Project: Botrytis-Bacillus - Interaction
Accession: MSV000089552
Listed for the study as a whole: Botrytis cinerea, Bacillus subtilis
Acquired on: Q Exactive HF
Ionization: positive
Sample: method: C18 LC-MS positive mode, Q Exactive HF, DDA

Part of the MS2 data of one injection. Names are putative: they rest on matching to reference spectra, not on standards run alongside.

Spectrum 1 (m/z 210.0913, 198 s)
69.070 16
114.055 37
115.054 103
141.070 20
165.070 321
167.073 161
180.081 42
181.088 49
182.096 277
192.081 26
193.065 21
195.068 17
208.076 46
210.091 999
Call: The ion is C14H12NO+. Estimated probability 1.00.
Peak formulas, by exact mass: 115.054 C9H7+ (C5H5NO lost); 141.070 C11H9+ (C3H3NO lost); 165.070 C13H9+ (CH3NO lost); 167.073 C12H9N+•; 180.081 C13H10N+ (CH2O lost); 181.088 C13H11N+•; 182.096 C13H12N+ (CO lost); 192.081 C14H10N+ (H2O lost); 193.065 C14H9O+ (NH3 lost); 210.091 precursor

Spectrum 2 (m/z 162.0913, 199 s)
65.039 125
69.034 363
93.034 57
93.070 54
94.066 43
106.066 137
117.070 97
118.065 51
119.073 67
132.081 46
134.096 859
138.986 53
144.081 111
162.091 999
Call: The ion is C10H12NO+. Estimated probability 0.97.
Peak formulas, by exact mass: 65.039 C5H5+ (C5H7NO lost); 69.034 C4H5O+ (C6H7N lost); 93.034 C6H5O+ (C4H7N lost); 93.070 C7H9+ (C3H3NO lost); 94.066 C6H8N+ (C4H4O lost); 106.066 C7H8N+ (C3H4O lost); 117.070 C9H9+ (CH3NO lost); 118.065 C8H8N+ (C2H4O lost); 132.081 C9H10N+ (CH2O lost); 134.096 C9H12N+ (CO lost); 144.081 C10H10N+ (H2O lost); 162.091 precursor

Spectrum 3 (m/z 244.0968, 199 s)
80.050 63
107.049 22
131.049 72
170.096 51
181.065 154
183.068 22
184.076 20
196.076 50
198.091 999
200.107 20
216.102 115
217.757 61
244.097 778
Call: C14H14NO3+; most likely C14H13NO3 as [M+H]+. No structure assigned. Estimated probability 0.84.
Peak formulas, by exact mass: 80.050 C5H6N+; 131.049 C9H7O+; 170.096 C12H12N+ (C2H2O3 lost); 181.065 C13H9O+ (CH5NO2 lost); 196.076 C13H10NO+ (CH4O2 lost); 198.091 C13H12NO+ (CH2O2 lost); 216.102 C13H14NO2+ (CO lost); 244.097 precursor

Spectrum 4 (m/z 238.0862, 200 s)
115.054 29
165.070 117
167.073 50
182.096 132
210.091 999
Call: The ion is C15H12NO2+. Estimated probability 1.00.
Peak formulas, by exact mass: 165.070 C13H9+ (C2H3NO2 lost); 182.096 C13H12N+ (C2O2 lost); 210.091 C14H12NO+ (CO lost)

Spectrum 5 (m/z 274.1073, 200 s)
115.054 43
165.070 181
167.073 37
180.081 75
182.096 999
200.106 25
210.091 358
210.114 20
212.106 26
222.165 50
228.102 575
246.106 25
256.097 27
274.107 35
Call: C15H16NO4+; most likely C15H15NO4 as [M+H]+. No structure assigned. Estimated probability 0.97.
Peak formulas, by exact mass: 115.054 C9H7+; 165.070 C13H9+; 180.081 C13H10N+ (C2H6O4 lost); 182.096 C13H12N+ (C2H4O4 lost); 210.091 C14H12NO+ (CH2O2 + H2O lost); 228.102 C14H14NO2+ (CH2O2 lost); 274.107 precursor

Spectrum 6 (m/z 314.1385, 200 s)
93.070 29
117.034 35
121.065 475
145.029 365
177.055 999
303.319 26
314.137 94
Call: C18H19NO4, seen as [M+H]+. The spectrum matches feruloyltyramine, COc1cc(C=CC(=O)NCCc2ccc(O)cc2)ccc1O (MSI level 2).
Peak formulas, by exact mass: 93.070 C7H9+; 117.034 C8H5O+; 121.065 C8H9O+ (piece *CCc1ccc(O)cc1); 145.029 C9H5O2+; 177.055 C10H9O3+ feruloyl acylium; 314.137 precursor

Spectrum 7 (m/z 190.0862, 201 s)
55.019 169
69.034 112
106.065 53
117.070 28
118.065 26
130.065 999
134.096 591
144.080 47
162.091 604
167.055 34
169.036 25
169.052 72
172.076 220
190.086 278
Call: The ion is C11H12NO2+. Estimated probability 1.00.
Peak formulas, by exact mass: 55.019 C3H3O+; 69.034 C4H5O+; 106.065 C7H8N+ (C4H4O2 lost); 130.065 C9H8N+ (C2H4O2 lost); 134.096 C9H12N+ (C2O2 lost); 144.080 C10H10N+ (CH2O2 lost); 162.091 C10H12NO+ (CO lost); 172.076 C11H10NO+ (H2O lost); 190.086 precursor

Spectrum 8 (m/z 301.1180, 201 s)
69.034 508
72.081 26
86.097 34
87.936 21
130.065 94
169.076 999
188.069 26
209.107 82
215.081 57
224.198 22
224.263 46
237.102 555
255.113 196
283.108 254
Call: C16H17N2O4+; most likely C16H16N2O4 as [M+H]+. No structure assigned. Estimated probability 0.92.
Peak formulas, by exact mass: 69.034 C4H5O+; 130.065 C9H8N+; 169.076 C11H9N2+; 215.081 C12H11N2O2+ (C4H6O2 lost); 237.102 C15H13N2O+ (CH2O2 + H2O lost); 255.113 C15H15N2O2+ (CH2O2 lost); 283.108 C16H15N2O3+ (H2O lost)

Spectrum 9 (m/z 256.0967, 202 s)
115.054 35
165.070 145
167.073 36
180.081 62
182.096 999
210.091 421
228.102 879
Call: C15H14NO3+; most likely C15H13NO3 as [M+H]+. No structure assigned. Estimated probability 0.80.
Peak formulas, by exact mass: 165.070 C13H9+ (C2H5NO3 lost); 180.081 C13H10N+ (C2H4O3 lost); 182.096 C13H12N+ (C2H2O3 lost); 210.091 C14H12NO+ (CH2O2 lost); 228.102 C14H14NO2+ (CO lost)
Candidates for C15H13NO3 [M+H]+, with the chance of each: O=Cc1ccc2n1C(Cc1ccccc1)C(=O)OC2, p=31%; other, p=69%

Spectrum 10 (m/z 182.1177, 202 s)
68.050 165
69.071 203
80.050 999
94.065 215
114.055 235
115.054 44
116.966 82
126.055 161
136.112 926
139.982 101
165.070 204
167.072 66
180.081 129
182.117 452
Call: C10H16NO2+; most likely C10H15NO2 as [M+H]+. No structure assigned. Estimated probability 0.95.
Peak formulas, by exact mass: 68.050 C4H6N+; 69.071 C5H9+; 80.050 C5H6N+; 94.065 C6H8N+ (C4H8O2 lost); 114.055 C5H8NO2+ (C5H8 lost); 115.054 C9H7+ (CH9NO2 lost); 126.055 C6H8NO2+ (C4H8 lost); 136.112 C9H14N+ (CH2O2 lost); 182.117 precursor
Candidates for C10H15NO2 [M+H]+, with the chance of each: 4-methyl-2-(1h-pyrrol-1-yl)pentanoic acid, CC(C)CC(C(=O)O)n1cccc1, p=24%; 3-methyl-2-pyrrol-1-ylpentanoic acid, CCC(C)C(C(=O)O)n1cccc1, p=6%; other, p=70%

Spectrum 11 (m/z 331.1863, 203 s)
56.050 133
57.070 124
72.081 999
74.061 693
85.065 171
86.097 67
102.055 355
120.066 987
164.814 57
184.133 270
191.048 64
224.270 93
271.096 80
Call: C15H27N2O6+; most likely C15H26N2O6 as [M+H]+. No structure assigned. Estimated probability 0.99.
Peak formulas, by exact mass: 56.050 C3H6N+; 57.070 C4H9+; 72.081 C4H10N+; 74.061 C3H8NO+; 85.065 C5H9O+; 86.097 C5H12N+; 102.055 C4H8NO2+; 120.066 C4H10NO3+; 184.133 C10H18NO2+

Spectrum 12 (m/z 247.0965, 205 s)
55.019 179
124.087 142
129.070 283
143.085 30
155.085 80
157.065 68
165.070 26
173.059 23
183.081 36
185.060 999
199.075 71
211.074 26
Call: The ion is C14H15O4+. Estimated probability 1.00.
Peak formulas, by exact mass: 55.019 C3H3O+; 129.070 C10H9+; 155.085 C12H11+ (C2H4O4 lost); 157.065 C11H9O+ (C3H6O3 lost); 185.060 C12H9O2+ (C2H6O2 lost); 199.075 C13H11O2+ (CH4O2 lost)

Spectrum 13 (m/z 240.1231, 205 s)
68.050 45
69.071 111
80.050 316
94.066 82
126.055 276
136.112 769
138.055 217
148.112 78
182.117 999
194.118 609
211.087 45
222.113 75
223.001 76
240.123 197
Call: C12H18NO4+; most likely C12H17NO4 as [M+H]+. No structure assigned. Estimated probability 0.99.
Peak formulas, by exact mass: 68.050 C4H6N+; 69.071 C5H9+; 80.050 C5H6N+; 94.066 C6H8N+; 126.055 C6H8NO2+; 136.112 C9H14N+; 138.055 C7H8NO2+; 148.112 C10H14N+ (C2H4O4 lost); 182.117 C10H16NO2+ (C2H2O2 lost); 194.118 C11H16NO2+ (CH2O2 lost); 222.113 C12H16NO3+ (H2O lost); 240.123 precursor
Candidates for C12H17NO4 [M+H]+, with the chance of each: 2-[2-(2-hydroxyacetyl)pyrrol-1-yl]-3-methylpentanoic acid, CCC(C)C(C(=O)O)n1cccc1C(=O)CO, p=12%; other, p=88%

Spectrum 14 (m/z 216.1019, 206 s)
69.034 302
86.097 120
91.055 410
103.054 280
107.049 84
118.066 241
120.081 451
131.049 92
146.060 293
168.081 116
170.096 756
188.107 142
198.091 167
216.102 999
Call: The ion is C13H14NO2+. Estimated probability 1.00.
Peak formulas, by exact mass: 69.034 C4H5O+; 91.055 C7H7+; 103.054 C8H7+; 107.049 C7H7O+; 118.066 C8H8N+ (C5H6O2 lost); 120.081 C8H10N+ (C5H4O2 lost); 131.049 C9H7O+ (C4H7NO lost); 146.060 C9H8NO+ (C4H6O lost); 168.081 C12H10N+ (CH4O2 lost); 170.096 C12H12N+ (CH2O2 lost); 188.107 C12H14NO+ (CO lost); 198.091 C13H12NO+ (H2O lost); 216.102 precursor

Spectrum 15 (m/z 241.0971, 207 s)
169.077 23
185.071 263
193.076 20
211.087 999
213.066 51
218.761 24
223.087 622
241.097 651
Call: C14H13N2O2+; most likely C14H12N2O2 as [M+H]+. No structure assigned. Estimated probability 1.00.
Peak formulas, by exact mass: 185.071 C11H9N2O+ (C3H4O lost); 211.087 C13H11N2O+ (CH2O lost); 213.066 C12H9N2O2+ (C2H4 lost); 223.087 C14H11N2O+ (H2O lost); 241.097 precursor
Candidates for C14H12N2O2 [M+H]+, with the chance of each: 3-hydroxy-1-(9H-pyrido[3,4-b]indol-1-yl)propan-1-one, O=C(CCO)c1nccc2c1[nH]c1ccccc12 (in silico), p=21%; other, p=79%

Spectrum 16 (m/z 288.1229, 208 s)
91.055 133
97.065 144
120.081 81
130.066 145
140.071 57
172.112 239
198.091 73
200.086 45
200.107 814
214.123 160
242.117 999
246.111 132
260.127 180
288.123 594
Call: The ion is C16H18NO4+. Class: Carboxylic acids and derivatives. Estimated probability 1.00.
Peak formulas, by exact mass: 91.055 C7H7+; 97.065 C6H9O+; 120.081 C8H10N+; 130.066 C9H8N+; 140.071 C7H10NO2+; 172.112 C12H14N+; 198.091 C13H12NO+ (C3H6O3 lost); 200.107 C13H14NO+ (C3H4O3 lost); 214.123 C14H16NO+ (C2H2O3 lost); 242.117 C15H16NO2+ (CH2O2 lost); 288.123 precursor

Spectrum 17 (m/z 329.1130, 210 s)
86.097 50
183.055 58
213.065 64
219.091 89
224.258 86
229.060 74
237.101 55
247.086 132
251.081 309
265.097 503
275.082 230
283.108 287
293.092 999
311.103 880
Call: C17H17N2O5+; most likely C17H16N2O5 as [M+H]+. No structure assigned. Class: Harmala alkaloids. Estimated probability 0.98.
Peak formulas, by exact mass: 183.055 C11H7N2O+; 219.091 C15H11N2+; 229.060 C12H9N2O3+; 247.086 C16H11N2O+ (CH6O4 lost); 251.081 C15H11N2O2+ (C2H6O3 lost); 265.097 C16H13N2O2+ (CH2O2 + H2O lost); 275.082 C17H11N2O2+ (3 H2O lost); 283.108 C16H15N2O3+ (CH2O2 lost); 293.092 C17H13N2O3+ (2 H2O lost); 311.103 C17H15N2O4+ (H2O lost)
Candidates for C17H16N2O5 [M+H]+, with the chance of each: O=C(O)c1cc2c([nH]c3ccccc32)c(C(=O)CCC(O)CO)n1 (in silico), p=17%; other, p=83%

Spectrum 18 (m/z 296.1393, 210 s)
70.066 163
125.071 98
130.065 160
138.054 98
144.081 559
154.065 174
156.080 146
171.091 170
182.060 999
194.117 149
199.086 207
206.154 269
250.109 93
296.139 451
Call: C17H18N3O2+; most likely C17H17N3O2 as [M+H]+. No structure assigned. Estimated probability 0.95.
Peak formulas, by exact mass: 70.066 C4H8N+; 125.071 C6H9N2O+; 130.065 C9H8N+; 138.054 C7H8NO2+; 144.081 C10H10N+; 154.065 C11H8N+; 156.080 C11H10N+; 171.091 C11H11N2+; 182.060 C12H8NO+; 199.086 C12H11N2O+ (C5H7NO lost); 296.139 precursor
Candidates for C17H17N3O2 [M+H]+, with the chance of each: O=C1C2Cc3c([nH]c4ccccc34)CN2C(=O)C2CCCN12, p=48%; Cc1[nH]c2ccccc2c1C=C1NC(=O)C2CCCN2C1=O, p=5%; O=C1C2Cc3c([nH]c4ccccc34)CN2C(=O)CN1C1CC1, p=4%; other, p=43%

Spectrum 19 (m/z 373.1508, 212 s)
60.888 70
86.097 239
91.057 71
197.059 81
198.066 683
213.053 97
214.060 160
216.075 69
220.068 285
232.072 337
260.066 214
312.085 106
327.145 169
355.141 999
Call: The ion is C18H21N4O5+. Estimated probability 0.99.
Peak formulas, by exact mass: 86.097 C5H12N+; 198.066 C11H8N3O+; 232.072 C11H10N3O3+; 312.085 C15H12N4O4+•; 355.141 C18H19N4O4+ (H2O lost)

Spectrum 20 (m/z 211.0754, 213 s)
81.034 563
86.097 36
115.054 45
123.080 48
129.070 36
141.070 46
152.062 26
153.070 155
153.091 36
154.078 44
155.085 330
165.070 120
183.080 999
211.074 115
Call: The ion is C14H11O2+. Estimated probability 1.00.
Peak formulas, by exact mass: 81.034 C5H5O+; 115.054 C9H7+ (C5H4O2 lost); 141.070 C11H9+ (C3H2O2 lost); 153.070 C12H9+ (C2H2O2 lost); 155.085 C12H11+ (C2O2 lost); 165.070 C13H9+ (CH2O2 lost); 183.080 C13H11O+ (CO lost); 211.074 precursor

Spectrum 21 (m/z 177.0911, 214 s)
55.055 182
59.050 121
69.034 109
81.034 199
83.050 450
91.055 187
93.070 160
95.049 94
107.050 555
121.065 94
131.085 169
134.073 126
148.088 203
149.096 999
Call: The ion is C11H13O2+. Estimated probability 0.99.
Peak formulas, by exact mass: 55.055 C4H7+; 59.050 C3H7O+; 69.034 C4H5O+; 81.034 C5H5O+ (C6H8O lost); 83.050 C5H7O+ (C6H6O lost); 91.055 C7H7+ (C4H6O2 lost); 93.070 C7H9+ (C4H4O2 lost); 95.049 C6H7O+ (C5H6O lost); 107.050 C7H7O+ (C4H6O lost); 121.065 C8H9O+ (C3H4O lost); 131.085 C10H11+ (CH2O2 lost); 134.073 C9H10O+•; 148.088 C10H12O+•; 149.096 C10H13O+ (CO lost)

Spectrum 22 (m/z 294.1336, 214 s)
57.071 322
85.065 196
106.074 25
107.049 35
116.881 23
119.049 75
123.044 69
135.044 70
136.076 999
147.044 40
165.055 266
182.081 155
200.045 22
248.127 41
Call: C15H20NO5+; most likely C15H19NO5 as [M+H]+. No structure assigned. Estimated probability 0.99.
Peak formulas, by exact mass: 57.071 C4H9+; 85.065 C5H9O+; 119.049 C8H7O+; 123.044 C7H7O2+; 135.044 C8H7O2+; 136.076 C8H10NO+; 165.055 C9H9O3+; 182.081 C9H12NO3+

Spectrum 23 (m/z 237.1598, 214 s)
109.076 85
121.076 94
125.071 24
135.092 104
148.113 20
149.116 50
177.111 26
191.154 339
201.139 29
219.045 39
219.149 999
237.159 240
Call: C13H21N2O2+; most likely C13H20N2O2 as [M+H]+. No structure assigned. Estimated probability 0.93.
Peak formulas, by exact mass: 109.076 C6H9N2+; 121.076 C7H9N2+; 135.092 C8H11N2+; 191.154 C12H19N2+ (CH2O2 lost); 219.149 C13H19N2O+ (H2O lost); 237.159 precursor

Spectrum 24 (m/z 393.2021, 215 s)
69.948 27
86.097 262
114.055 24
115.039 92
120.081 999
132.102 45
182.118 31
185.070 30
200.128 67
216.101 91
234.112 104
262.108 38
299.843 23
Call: C20H29N2O6+; most likely C20H28N2O6 as [M+H]+. No structure assigned. Class: Carboxylic acids and derivatives. Estimated probability 0.99.
Peak formulas, by exact mass: 86.097 C5H12N+; 115.039 C5H7O3+; 120.081 C8H10N+; 132.102 C6H14NO2+; 200.128 C10H18NO3+
Candidates for C20H28N2O6 [M+H]+, with the chance of each: CC(C)CC(NC(=O)C(Cc1ccccc1)NC(=O)CCCC(=O)O)C(=O)O (in silico), p=16%; other, p=84%

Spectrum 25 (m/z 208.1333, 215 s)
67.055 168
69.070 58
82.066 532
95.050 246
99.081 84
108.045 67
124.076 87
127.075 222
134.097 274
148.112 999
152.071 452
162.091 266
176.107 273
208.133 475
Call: The ion is C12H18NO2+. Estimated probability 0.99.
Peak formulas, by exact mass: 67.055 C5H7+; 69.070 C5H9+; 82.066 C5H8N+; 95.050 C6H7O+; 99.081 C6H11O+; 108.045 C6H6NO+; 124.076 C7H10NO+ (C5H8O lost); 127.075 C7H11O2+ (C5H7N lost); 134.097 C9H12N+ (C3H6O2 lost); 148.112 C10H14N+ (C2H4O2 lost); 152.071 C8H10NO2+ (C4H8 lost); 162.091 C10H12NO+ (C2H6O lost); 176.107 C11H14NO+ (CH4O lost); 208.133 precursor

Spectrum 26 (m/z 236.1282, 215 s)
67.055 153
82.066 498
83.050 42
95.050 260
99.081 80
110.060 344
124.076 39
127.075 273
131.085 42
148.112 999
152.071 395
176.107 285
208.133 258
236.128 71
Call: C13H18NO3+; most likely C13H17NO3 as [M+H]+. No structure assigned. Estimated probability 0.85.
Peak formulas, by exact mass: 67.055 C5H7+; 82.066 C5H8N+; 83.050 C5H7O+; 95.050 C6H7O+; 99.081 C6H11O+; 110.060 C6H8NO+; 127.075 C7H11O2+; 131.085 C10H11+; 148.112 C10H14N+ (C3H4O3 lost); 152.071 C8H10NO2+ (C5H8O lost); 176.107 C11H14NO+ (C2H4O2 lost); 208.133 C12H18NO2+ (CO lost); 236.128 precursor

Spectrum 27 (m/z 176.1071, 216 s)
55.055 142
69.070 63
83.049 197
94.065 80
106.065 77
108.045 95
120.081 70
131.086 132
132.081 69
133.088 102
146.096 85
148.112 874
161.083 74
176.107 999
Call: The ion is C11H14NO+. Estimated probability 0.99.
Peak formulas, by exact mass: 55.055 C4H7+; 69.070 C5H9+; 83.049 C5H7O+ (C6H7N lost); 94.065 C6H8N+ (C5H6O lost); 106.065 C7H8N+ (C4H6O lost); 108.045 C6H6NO+ (C5H8 lost); 120.081 C8H10N+ (C3H4O lost); 131.086 C10H11+ (CH3NO lost); 132.081 C9H10N+ (C2H4O lost); 146.096 C10H12N+ (CH2O lost); 148.112 C10H14N+ (CO lost); 176.107 precursor

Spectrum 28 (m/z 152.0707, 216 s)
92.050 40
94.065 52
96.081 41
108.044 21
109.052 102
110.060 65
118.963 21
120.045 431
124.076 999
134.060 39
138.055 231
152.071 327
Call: The ion is C8H10NO2+. Estimated probability 1.00.
Peak formulas, by exact mass: 92.050 C6H6N+ (C2H4O2 lost); 94.065 C6H8N+ (C2H2O2 lost); 96.081 C6H10N+ (C2O2 lost); 109.052 C6H7NO+•; 110.060 C6H8NO+ (C2H2O lost); 120.045 C7H6NO+ (CH4O lost); 124.076 C7H10NO+ (CO lost); 138.055 C7H8NO2+ (CH2 lost); 152.071 precursor

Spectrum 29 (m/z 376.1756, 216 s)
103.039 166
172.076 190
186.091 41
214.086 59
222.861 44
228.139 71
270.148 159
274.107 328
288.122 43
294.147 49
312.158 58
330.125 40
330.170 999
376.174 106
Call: C20H26NO6+; most likely C20H25NO6 as [M+H]+. No structure assigned. Estimated probability 0.96.
Peak formulas, by exact mass: 103.039 C4H7O3+; 172.076 C11H10NO+; 186.091 C12H12NO+; 214.086 C13H12NO2+; 228.139 C15H18NO+; 274.107 C15H16NO4+; 330.170 C19H24NO4+ (CH2O2 lost); 376.174 precursor

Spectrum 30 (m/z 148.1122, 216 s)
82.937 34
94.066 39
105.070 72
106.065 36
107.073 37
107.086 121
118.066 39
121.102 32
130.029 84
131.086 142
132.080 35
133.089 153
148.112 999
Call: The ion is C10H14N+. Estimated probability 1.00.
Peak formulas, by exact mass: 94.066 C6H8N+ (C4H6 lost); 105.070 C8H9+ (C2H5N lost); 106.065 C7H8N+ (C3H6 lost); 107.073 C7H9N+•; 107.086 C8H11+ (C2H3N lost); 118.066 C8H8N+ (C2H6 lost); 121.102 C9H13+ (HCN lost); 131.086 C10H11+ (NH3 lost); 132.080 C9H10N+ (CH4 lost); 133.089 C9H11N+•; 148.112 precursor

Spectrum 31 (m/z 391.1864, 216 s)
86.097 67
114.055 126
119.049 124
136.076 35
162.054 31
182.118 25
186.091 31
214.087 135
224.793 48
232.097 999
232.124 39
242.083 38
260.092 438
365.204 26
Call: C20H27N2O6+; most likely C20H26N2O6 as [M+H]+. No structure assigned. Estimated probability 0.95.
Peak formulas, by exact mass: 86.097 C5H12N+; 114.055 C5H8NO2+; 119.049 C8H7O+; 214.087 C13H12NO2+; 232.097 C13H14NO3+; 260.092 C14H14NO4+

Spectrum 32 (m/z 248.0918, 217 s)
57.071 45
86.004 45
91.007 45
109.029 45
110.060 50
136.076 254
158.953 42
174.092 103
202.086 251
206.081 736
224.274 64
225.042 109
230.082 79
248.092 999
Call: The ion is C13H14NO4+. Estimated probability 1.00.
Peak formulas, by exact mass: 57.071 C4H9+; 109.029 C6H5O2+; 110.060 C6H8NO+; 136.076 C8H10NO+; 174.092 C11H12NO+ (C2H2O3 lost); 202.086 C12H12NO2+ (CH2O2 lost); 206.081 C11H12NO3+ (C2H2O lost); 230.082 C13H12NO3+ (H2O lost); 248.092 precursor

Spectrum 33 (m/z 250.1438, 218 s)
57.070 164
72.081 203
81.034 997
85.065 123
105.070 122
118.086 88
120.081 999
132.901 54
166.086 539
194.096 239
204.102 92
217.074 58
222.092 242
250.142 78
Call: The ion is C14H20NO3+. Estimated probability 1.00.
Peak formulas, by exact mass: 57.070 C4H9+; 72.081 C4H10N+; 81.034 C5H5O+; 85.065 C5H9O+; 105.070 C8H9+; 118.086 C5H12NO2+; 120.081 C8H10N+; 166.086 C9H12NO2+ (C5H8O lost); 204.102 C12H14NO2+ (C2H6O lost); 250.142 precursor
